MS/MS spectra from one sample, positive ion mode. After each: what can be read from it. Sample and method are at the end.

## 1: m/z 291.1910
strong (>30%): 104.0708 [C4H10NO2+ (loss of C9H17NO3)] 114.0915 [C6H12NO+ (loss of C7H15NO4)] 120.0808 [C8H10N+ (loss of C5H17NO5)] 142.0861 [C7H12NO2+ (loss of C6H15NO3)] 160.0966 [C7H14NO3+ (loss of C6H13NO2)] 162.0911 [C10H12NO+ (loss of C3H15NO4)]
medium (5-30%): 60.0056 69.0706 [C5H9+] 71.0497 [C4H7O+] 72.0814 [C4H10N+] 73.0290 [C3H5O2+] 86.0969 [C5H12N+] 109.1014 [C8H13+ (loss of C5H14N2O5)] 115.0754 [C6H11O2+ (loss of C7H16N2O3)] 118.0863 [C5H12NO2+ (loss of C8H15NO3)] 139.1115 [C9H15O+ (loss of C4H12N2O4)] 157.0758 [C10H9N2+ (loss of C3H18O5)] 161.0995 180.1019 [C10H14NO2+ (loss of C3H13NO3)] 190.0857 231.1126 237.1483
The ion is C13H27N2O5+. This ion alone may not settle the call. It comes off at 171 s.

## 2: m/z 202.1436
strong (>30%): 86.0969 [C5H12N+ (loss of C5H8O3)]
medium (5-30%): 71.0498 [C4H7O+ (loss of C6H13NO2)] 87.1002 132.1019 [C6H14NO2+ (loss of C4H6O)] 156.1382 [C9H18NO+ (loss of CH2O2)]
weak (<5%): 72.0815 85.0653 118.0864 [C5H12NO2+ (loss of C5H8O)] 157.1418
C10H20NO3+; most likely C10H19NO3 as [M+H]+. No structure assigned. It comes off at 172 s.

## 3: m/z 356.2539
strong (>30%): 70.0658 [C4H8N+] 243.1700 [C12H23N2O3+ (loss of C6H11NO)]
medium (5-30%): 72.0814 [C4H10N+] 86.0969 [C5H12N+] 146.1173 [C7H16NO2+] 183.1490 [C10H19N2O+ (loss of C8H15NO3)] 187.1326 [C10H19O3+ (loss of C8H15N3O)] 211.1439 [C11H19N2O2+ (loss of C7H15NO2)] 229.1546 [C11H21N2O3+ (loss of C7H13NO)] 244.1732 257.1857 [C13H25N2O3+ (loss of C5H9NO)] 293.1323
weak (<5%): 59.9639 71.0691 73.0290 [C3H5O2+] 126.0549 132.1017 184.1521 188.1360 201.1243 219.1389 356.2528 [C18H34N3O4+ precursor]
C18H34N3O4+; most likely C18H33N3O4 as [M+H]+. No structure assigned. It comes off at 174 s.

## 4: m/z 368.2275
strong (>30%): 201.1118 [C10H17O4+ (loss of C6H17NO4)]
medium (5-30%): 70.0659 73.0291 [C3H5O2+] 86.0969 126.0550 132.1018 140.0704 144.1017 202.1151 245.1382 289.1643 [C14H25O6+ (loss of C2H9NO2)] 333.1907 [C16H29O7+ (loss of H2O + NH3)]
weak (<5%): 89.0602 98.0605 112.0758 172.1331 183.1009 195.1100 211.1441 239.0887 243.1705 334.1933
C16H34NO8+; most likely C16H30O8 as [M+NH4]+. No structure assigned. It comes off at 174 s.
Chance of each structure for C16H30O8 [M+NH4]+: 0.48 O=C(O)CCCCCCC(=O)OCCOCCOCCOCCO | 0.05 O=C(CCCCCCC(=O)OCCOCCO)OCCOCCO (in silico) | 0.47 something else

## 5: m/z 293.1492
strong (>30%): 104.0709 [C4H10NO2+ (loss of C11H11NO2)] 120.0809 [C8H10N+ (loss of C7H11NO4)] 162.0911 [C10H12NO+ (loss of C5H9NO3)]
medium (5-30%): 72.0814 [C4H10N+] 73.0291 [C3H5O2+] 86.0969 [C5H12N+] 121.0841 160.1330 163.0945 190.0860 [C11H12NO2+ (loss of C4H9NO2)] 194.1172 [C11H16NO2+ (loss of C4H5NO2)]
weak (<5%): 87.0445 117.0785 134.0268 146.1174 157.0759 172.1332 [C9H18NO2+ (loss of C6H3NO2)] 231.1127 246.1700 291.1570
C15H21N2O4+; most likely C15H20N2O4 as [M+H]+. No structure assigned. Likely class: Carboxylic acids and derivatives. It comes off at 176 s.
Chance of each structure for C15H20N2O4 [M+H]+: 0.06 COC(=O)C(C)NC(=O)C(Cc1ccccc1)NC(C)=O | 0.04 2-[[(2R)-2-acetamido-3-phenylpropanoyl]amino]butanoic acid, CCC(NC(=O)C(Cc1ccccc1)NC(C)=O)C(=O)O | 0.90 something else

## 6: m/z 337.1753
strong (>30%): 74.0607 [C3H8NO+] 120.0808 [C8H10N+] 130.0862 [C6H12NO2+] 148.0966 [C6H14NO3+ (loss of C11H11NO2)] 162.0911 [C10H12NO+ (loss of C7H13NO4)]
medium (5-30%): 73.0290 [C3H5O2+] 144.1382 [C8H18NO+ (loss of C9H7NO4)] 149.1001 158.0811 [C7H12NO3+ (loss of C10H13NO2)] 172.1330 [C9H18NO2+ (loss of C8H7NO3)] 277.1541 319.1636
weak (<5%): 56.0502 [C3H6N+] 102.0553 121.0842 163.0946 173.1362 187.1328 [C10H19O3+ (loss of C7H6N2O2)] 260.1277 278.1583 289.2153 320.1676
C17H25N2O5+; most likely C17H24N2O5 as [M+H]+. No structure assigned. It comes off at 178 s.
Chance of each structure for C17H24N2O5 [M+H]+: 0.20 CCOC(=O)C(NC(=O)C(Cc1ccccc1)NC(C)=O)C(C)O (in silico) | 0.80 something else

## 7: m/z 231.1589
strong (>30%): 71.0498 [C4H7O+ (loss of C8H16O3)] 135.1167 153.1272 [C10H17O+ (loss of C2H6O3)] 172.0754
medium (5-30%): 67.0549 [C5H7+ (loss of C7H16O4)] 81.0704 [C6H9+ (loss of C6H14O4)] 93.0702 [C7H9+ (loss of C5H14O4)] 95.0859 [C7H11+ (loss of C5H12O4)] 97.0651 [C6H9O+ (loss of C6H14O3)] 107.0858 [C8H11+ (loss of C4H12O4)] 109.1014 [C8H13+ (loss of C4H10O4)] 129.0546 [C6H9O3+ (loss of C6H14O)] 136.1200 144.0806 149.1323 [C11H17+ (loss of CH6O4)] 154.1304 158.0809 159.1166 [C12H15+ (loss of H8O4)] 171.1377 [C10H19O2+ (loss of C2H4O2)] 177.1271 [C12H17O+ (loss of 3 H2O)] 195.1376 [C12H19O2+ (loss of 2 H2O)] 213.1477
C12H23O4+; most likely C12H22O4 as [M+H]+. No structure assigned. It comes off at 178 s.

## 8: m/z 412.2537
strong (>30%): 201.1118 [C10H17O4+]
medium (5-30%): 86.0968 132.1019 202.1151 245.1378 289.1641
weak (<5%): 73.0291 89.0602 [C4H9O2+] 133.0859 333.1911 377.2160
C18H38NO9+; most likely C18H34O9 as [M+NH4]+. No structure assigned. It comes off at 180 s.
Chance of each structure for C18H34O9 [M+NH4]+: 0.20 O=C(O)CCCCCCC(=O)OCCOCCOCCOCCOCCO (in silico) | 0.80 something else

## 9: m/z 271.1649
strong (>30%): 84.0449 [C4H6NO+ (loss of C9H17NO3)] 86.0969 [C5H12N+ (loss of C8H11NO4)] 160.1330 [C8H18NO2+ (loss of C5H5NO2)] 197.1282 [C10H17N2O2+ (loss of C3H6O2)]
medium (5-30%): 129.0658 [C5H9N2O2+ (loss of C8H14O2)] 132.1019 [C6H14NO2+ (loss of C7H9NO2)] 141.0657 [C6H9N2O2+ (loss of C7H14O2)] 198.1316
weak (<5%): 87.1002 113.0710 161.1365 225.1232
C13H23N2O4+; most likely C13H22N2O4 as [M+H]+. No structure assigned. Likely class: Carboxylic acids and derivatives. It comes off at 180 s.
Chance of each structure for C13H22N2O4 [M+H]+: 0.21 CCOC(=O)C(NC(=O)C1CCC(=O)N1)C(C)CC (in silico) | 0.79 something else

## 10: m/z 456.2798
strong (>30%): 201.1118 [C10H17O4+]
medium (5-30%): 70.0658 86.0968 89.0601 [C4H9O2+] 132.1018 202.1153 243.1694 245.1377 [C12H21O5+] 289.1641
weak (<5%): 133.0857 [C6H13O3+] 246.1412 333.1895
C20H42NO10+; most likely C20H38O10 as [M+NH4]+. No structure assigned. It comes off at 184 s.
Chance of each structure for C20H38O10 [M+NH4]+: 0.18 O=C(O)CCCCCCC(=O)OCCOCCOCCOCCOCCOCCO (in silico) | 0.82 something else

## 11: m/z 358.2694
strong (>30%): 72.0814 [C4H10N+] 86.0969 [C5H12N+] 146.1174 [C7H16NO2+] 185.1646 [C10H21N2O+ (loss of C8H15NO3)]
medium (5-30%): 186.1682 213.1594 [C11H21N2O2+ (loss of C7H15NO2)] 245.1854 [C12H25N2O3+ (loss of C6H11NO)]
weak (<5%): 59.8912 87.1002 147.1211 214.1629
C18H36N3O4+; most likely C18H35N3O4 as [M+H]+. No structure assigned. It comes off at 185 s.

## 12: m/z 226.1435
strong (>30%): 191.1063 [C12H15O2+ (loss of H2O + NH3)]
medium (5-30%): 86.0969 182.1538 [C11H20NO+ (loss of CO2)] 192.1097 209.1168 [C12H17O3+ (loss of NH3)]
weak (<5%): 73.0291 91.0546 101.0599 105.0700 121.1013 128.1069 133.1013 137.0597 163.0746 163.1111 199.1803 210.1205
The ion is C12H20NO3+. It comes off at 186 s.

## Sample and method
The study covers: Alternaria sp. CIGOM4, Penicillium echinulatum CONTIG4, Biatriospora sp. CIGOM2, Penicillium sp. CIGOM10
Acquired on: Q Exactive Plus
Sample metadata: material: fungal solid rice culture extract; extract: methanol-chloroform 1:1, defatted with hexane
Study: SELECTED DEEP SEA SEDIMENT FUNGI CIGOM 20211012
Keywords: marine fungi, deep-sea sediments, metabolomics
Repository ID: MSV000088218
